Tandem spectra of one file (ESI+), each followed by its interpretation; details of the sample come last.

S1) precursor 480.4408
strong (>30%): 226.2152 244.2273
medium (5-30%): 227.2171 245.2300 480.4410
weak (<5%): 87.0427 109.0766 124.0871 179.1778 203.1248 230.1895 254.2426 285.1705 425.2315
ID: The ion is C30H58NO3+. It comes off at 556 s.
Peak formulas, by exact mass: 480.4410 = C30H58NO3+ precursor; 244.2273 = C14H30NO2+; 226.2152 = C14H28NO+

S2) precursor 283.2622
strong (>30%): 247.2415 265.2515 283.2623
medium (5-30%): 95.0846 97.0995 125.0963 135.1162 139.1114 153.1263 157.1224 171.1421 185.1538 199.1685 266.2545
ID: The ion is C18H35O2+. It comes off at 469 s.
Peak formulas, by exact mass: 283.2623 = C18H35O2+ precursor; 265.2515 = C18H33O+ (loss of H2O); 247.2415 = C18H31+ (loss of 2 H2O); 199.1685 = C12H23O2+ (loss of C6H12); 185.1538 = C11H21O2+ (loss of C7H14); 157.1224 = C9H17O2+; 153.1263 = C10H17O+; 139.1114 = C9H15O+; 135.1162 = C10H15+; 125.0963 = C8H13O+; 95.0846 = C7H11+

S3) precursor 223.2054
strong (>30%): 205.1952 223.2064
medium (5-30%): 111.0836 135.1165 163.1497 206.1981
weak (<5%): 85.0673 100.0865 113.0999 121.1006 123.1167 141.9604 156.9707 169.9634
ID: Ion C15H27O+, likely [M+H]+ of C15H26O; structure open. It comes off at 415 s.
Ranked candidates for C15H26O [M+H]+: Guaiol(-), CC1CCC(C(C)(C)O)CC2=C1CCC2C 0.43; Patchoulol, CC1CCC2(O)C(C)(C)C3CCC2(C)C1C3 0.14; 5-isopropyl-3,3,9-trimethylbicyclo[4.3.0]nona-5-en-4-ol, CC(C)C1=C2CCC(C)C2CC(C)(C)C1O 0.04; other 0.39
Peak formulas, by exact mass: 223.2064 = C15H27O+ precursor; 205.1952 = C15H25+ (loss of H2O); 135.1165 = C10H15+ (loss of C5H12O); 123.1167 = C9H15+; 121.1006 = C9H13+

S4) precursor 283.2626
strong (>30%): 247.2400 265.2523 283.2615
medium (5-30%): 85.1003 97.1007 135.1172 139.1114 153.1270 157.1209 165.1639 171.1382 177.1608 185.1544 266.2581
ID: The ion is C18H35O2+. It comes off at 465 s.
Peak formulas, by exact mass: 283.2615 = C18H35O2+ precursor; 265.2523 = C18H33O+ (loss of H2O); 247.2400 = C18H31+ (loss of 2 H2O); 185.1544 = C11H21O2+ (loss of C7H14); 171.1382 = C10H19O2+; 165.1639 = C12H21+; 157.1209 = C9H17O2+; 153.1270 = C10H17O+; 139.1114 = C9H15O+; 135.1172 = C10H15+; 97.1007 = C7H13+; 85.1003 = C6H13+

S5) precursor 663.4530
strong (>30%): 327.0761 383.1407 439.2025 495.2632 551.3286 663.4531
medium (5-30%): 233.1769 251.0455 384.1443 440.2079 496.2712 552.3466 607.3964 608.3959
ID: Formula C42H63O4P, ion [M+H]+. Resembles Tris(2,4-di-tert-butylphenyl)phosphate (CC(C)(C)c1ccc(OP(=O)(Oc2ccc(C(C)(C)C)cc2C(C)(C)C)Oc2ccc(C(C)(C)C)cc2C(C)(C)C)c(C(C)(C)C)c1) but not peak for peak; possibly an isomer. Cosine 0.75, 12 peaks. It comes off at 548 s.
Peak formulas, by exact mass: 663.4531 = C42H64O4P+ precursor; 551.3286 = C34H48O4P+; 495.2632 = C30H40O4P+; 439.2025 = C26H32O4P+; 383.1407 = C22H24O4P+; 327.0761 = C18H16O4P+

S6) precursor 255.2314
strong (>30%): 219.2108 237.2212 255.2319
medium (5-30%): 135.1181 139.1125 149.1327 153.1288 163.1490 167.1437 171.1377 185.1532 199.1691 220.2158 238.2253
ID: The ion is C16H31O2+. It comes off at 432 s.
Peak formulas, by exact mass: 255.2319 = C16H31O2+ precursor; 237.2212 = C16H29O+ (loss of H2O); 219.2108 = C16H27+ (loss of 2 H2O); 199.1691 = C12H23O2+ (loss of C4H8); 185.1532 = C11H21O2+ (loss of C5H10); 171.1377 = C10H19O2+ (loss of C6H12); 167.1437 = C11H19O+ (loss of C5H12O); 139.1125 = C9H15O+

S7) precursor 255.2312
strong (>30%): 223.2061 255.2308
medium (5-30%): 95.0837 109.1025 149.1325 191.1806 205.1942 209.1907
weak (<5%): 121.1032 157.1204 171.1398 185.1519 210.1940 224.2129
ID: The ion is C16H31O2+. Class: Fatty Acyls. It comes off at 470 s.
Peak formulas, by exact mass: 255.2308 = C16H31O2+ precursor; 223.2061 = C15H27O+ (loss of CH4O); 209.1907 = C14H25O+ (loss of C2H6O); 205.1942 = C15H25+ (loss of CH6O2); 191.1806 = C14H23+ (loss of C2H8O2); 185.1519 = C11H21O2+ (loss of C5H10)

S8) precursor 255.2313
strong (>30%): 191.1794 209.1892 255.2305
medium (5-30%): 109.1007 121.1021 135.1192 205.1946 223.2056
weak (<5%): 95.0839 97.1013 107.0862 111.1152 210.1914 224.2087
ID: The ion is C16H31O2+. Class: Fatty Acyls. It comes off at 472 s.
Peak formulas, by exact mass: 255.2305 = C16H31O2+ precursor; 223.2056 = C15H27O+ (loss of CH4O); 209.1892 = C14H25O+ (loss of C2H6O); 205.1946 = C15H25+ (loss of CH6O2); 191.1794 = C14H23+ (loss of C2H8O2); 121.1021 = C9H13+; 109.1007 = C8H13+; 107.0862 = C8H11+; 97.1013 = C7H13+

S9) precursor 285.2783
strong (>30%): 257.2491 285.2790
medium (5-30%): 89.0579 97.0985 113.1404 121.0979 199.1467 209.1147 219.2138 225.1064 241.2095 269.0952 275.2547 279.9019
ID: [M+H]+ of C18H36O2: ethyl hexadecanoate, CCCCCCCCCCCCCCCC(=O)OCC, or an isomer much like it. It comes off at 527 s.
Ranked candidates for C18H36O2 [M+H]+: ethyl hexadecanoate, CCCCCCCCCCCCCCCC(=O)OCC 0.43; other 0.57
Peak formulas, by exact mass: 285.2790 = C18H37O2+ precursor; 257.2491 = C16H33O2+ (loss of C2H4)

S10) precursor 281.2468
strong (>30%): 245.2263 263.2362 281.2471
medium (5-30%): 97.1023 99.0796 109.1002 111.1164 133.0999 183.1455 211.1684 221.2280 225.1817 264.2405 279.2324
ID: The ion is C18H33O2+. It comes off at 445 s.
Peak formulas, by exact mass: 281.2471 = C18H33O2+ precursor; 263.2362 = C18H31O+ (loss of H2O); 245.2263 = C18H29+ (loss of 2 H2O); 211.1684 = C13H23O2+ (loss of C5H10); 133.0999 = C10H13+; 111.1164 = C8H15+; 109.1002 = C8H13+; 99.0796 = C6H11O+; 97.1023 = C7H13+

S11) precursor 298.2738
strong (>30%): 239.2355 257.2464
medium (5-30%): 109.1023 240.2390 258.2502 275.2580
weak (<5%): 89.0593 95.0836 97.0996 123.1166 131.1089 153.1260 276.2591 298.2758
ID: The ion is C18H36NO2+. It comes off at 461 s.
Peak formulas, by exact mass: 298.2758 = C18H36NO2+ precursor; 257.2464 = C16H33O2+ (loss of C2H3N); 239.2355 = C16H31O+ (loss of C2H5NO); 109.1023 = C8H13+

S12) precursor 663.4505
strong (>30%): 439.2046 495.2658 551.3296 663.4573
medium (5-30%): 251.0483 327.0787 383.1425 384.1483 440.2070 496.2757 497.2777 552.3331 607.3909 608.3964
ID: C42H63O4P, seen as [M+H]+. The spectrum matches Tris(2,4-di-tert-butylphenyl)phosphate, CC(C)(C)c1ccc(OP(=O)(Oc2ccc(C(C)(C)C)cc2C(C)(C)C)Oc2ccc(C(C)(C)C)cc2C(C)(C)C)c(C(C)(C)C)c1 (MSI level 2). It comes off at 549 s.
Peak formulas, by exact mass: 663.4573 = C42H64O4P+ precursor; 607.3909 = C38H56O4P+ (loss of C4H8); 551.3296 = C34H48O4P+; 495.2658 = C30H40O4P+; 439.2046 = C26H32O4P+; 383.1425 = C22H24O4P+

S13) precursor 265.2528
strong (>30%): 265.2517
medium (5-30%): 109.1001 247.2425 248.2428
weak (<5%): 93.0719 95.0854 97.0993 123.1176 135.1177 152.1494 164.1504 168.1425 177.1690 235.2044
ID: The ion is C18H33O+. Possibly formed in the source. It comes off at 468 s.
Peak formulas, by exact mass: 265.2517 = C18H33O+ precursor; 247.2425 = C18H31+ (loss of H2O); 235.2044 = C16H27O+ (loss of C2H6); 135.1177 = C10H15+; 123.1176 = C9H15+; 109.1001 = C8H13+; 95.0854 = C7H11+

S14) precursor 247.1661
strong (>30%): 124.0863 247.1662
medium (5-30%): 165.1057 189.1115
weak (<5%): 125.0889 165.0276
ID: The ion is C12H19N6+. It comes off at 521 s.
Peak formulas, by exact mass: 247.1662 = C12H19N6+ precursor; 124.0863 = C6H10N3+

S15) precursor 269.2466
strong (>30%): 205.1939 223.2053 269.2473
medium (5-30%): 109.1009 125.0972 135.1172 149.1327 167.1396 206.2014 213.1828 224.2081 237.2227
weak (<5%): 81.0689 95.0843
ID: The ion is C17H33O2+. It comes off at 486 s.
Peak formulas, by exact mass: 269.2473 = C17H33O2+ precursor; 237.2227 = C16H29O+ (loss of CH4O); 223.2053 = C15H27O+ (loss of C2H6O); 205.1939 = C15H25+ (loss of C2H8O2); 135.1172 = C10H15+; 125.0972 = C8H13O+; 109.1009 = C8H13+; 95.0843 = C7H11+; 81.0689 = C6H9+

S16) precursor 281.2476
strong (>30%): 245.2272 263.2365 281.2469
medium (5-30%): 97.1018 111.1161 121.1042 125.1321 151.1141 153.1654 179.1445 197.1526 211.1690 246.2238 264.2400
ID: The ion is C18H33O2+. It comes off at 442 s.
Peak formulas, by exact mass: 281.2469 = C18H33O2+ precursor; 263.2365 = C18H31O+ (loss of H2O); 245.2272 = C18H29+ (loss of 2 H2O); 211.1690 = C13H23O2+ (loss of C5H10); 197.1526 = C12H21O2+ (loss of C6H12); 125.1321 = C9H17+; 111.1161 = C8H15+; 97.1018 = C7H13+

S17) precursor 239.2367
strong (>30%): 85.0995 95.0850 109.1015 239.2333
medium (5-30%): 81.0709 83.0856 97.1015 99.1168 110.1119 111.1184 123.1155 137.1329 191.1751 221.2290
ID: The ion is C16H31O+. Possibly formed in the source. It comes off at 461 s.
Peak formulas, by exact mass: 137.1329 = C10H17+; 123.1155 = C9H15+; 109.1015 = C8H13+; 99.1168 = C7H15+; 97.1015 = C7H13+; 95.0850 = C7H11+; 83.0856 = C6H11+; 81.0709 = C6H9+

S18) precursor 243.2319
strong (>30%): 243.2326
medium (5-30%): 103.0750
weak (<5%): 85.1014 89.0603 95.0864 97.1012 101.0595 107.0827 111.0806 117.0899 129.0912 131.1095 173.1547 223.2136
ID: The ion is C15H31O2+. It comes off at 440 s.
Peak formulas, by exact mass: 243.2326 = C15H31O2+ precursor; 173.1547 = C10H21O2+ (loss of C5H10); 129.0912 = C7H13O2+; 117.0899 = C6H13O2+; 111.0806 = C7H11O+; 103.0750 = C5H11O2+; 101.0595 = C5H9O2+; 97.1012 = C7H13+; 95.0864 = C7H11+; 85.1014 = C6H13+

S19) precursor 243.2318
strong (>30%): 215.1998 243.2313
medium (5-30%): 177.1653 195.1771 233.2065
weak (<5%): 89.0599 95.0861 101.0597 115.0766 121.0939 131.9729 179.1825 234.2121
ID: Ion C15H31O2+, likely [M+H]+ of C15H30O2; structure open. It comes off at 475 s.
Ranked candidates for C15H30O2 [M+H]+: Ethyl tridecanoate, CCCCCCCCCCCCC(=O)OCC 0.36; other 0.64
Peak formulas, by exact mass: 243.2313 = C15H31O2+ precursor; 215.1998 = C13H27O2+ (loss of C2H4); 95.0861 = C7H11+

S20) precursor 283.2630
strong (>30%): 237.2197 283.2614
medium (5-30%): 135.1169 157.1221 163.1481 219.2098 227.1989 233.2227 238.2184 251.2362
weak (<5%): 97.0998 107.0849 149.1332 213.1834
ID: The ion is C18H35O2+. It comes off at 503 s.
Peak formulas, by exact mass: 283.2614 = C18H35O2+ precursor; 251.2362 = C17H31O+ (loss of CH4O); 237.2197 = C16H29O+ (loss of C2H6O); 227.1989 = C14H27O2+ (loss of C4H8); 219.2098 = C16H27+ (loss of C2H8O2); 213.1834 = C13H25O2+ (loss of C5H10); 157.1221 = C9H17O2+; 149.1332 = C11H17+; 135.1169 = C10H15+; 107.0849 = C8H11+; 97.0998 = C7H13+

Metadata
Organism: Homo sapiens
Mass spectrometer: maXis
Study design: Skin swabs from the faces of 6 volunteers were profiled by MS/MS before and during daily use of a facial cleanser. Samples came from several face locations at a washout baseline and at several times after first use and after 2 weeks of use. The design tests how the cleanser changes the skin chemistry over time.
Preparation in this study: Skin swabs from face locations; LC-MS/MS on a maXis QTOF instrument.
Treatment: Colgate facial cleanser
Time: day 14, 88 hours after use
Material: facial skin swab
Dataset: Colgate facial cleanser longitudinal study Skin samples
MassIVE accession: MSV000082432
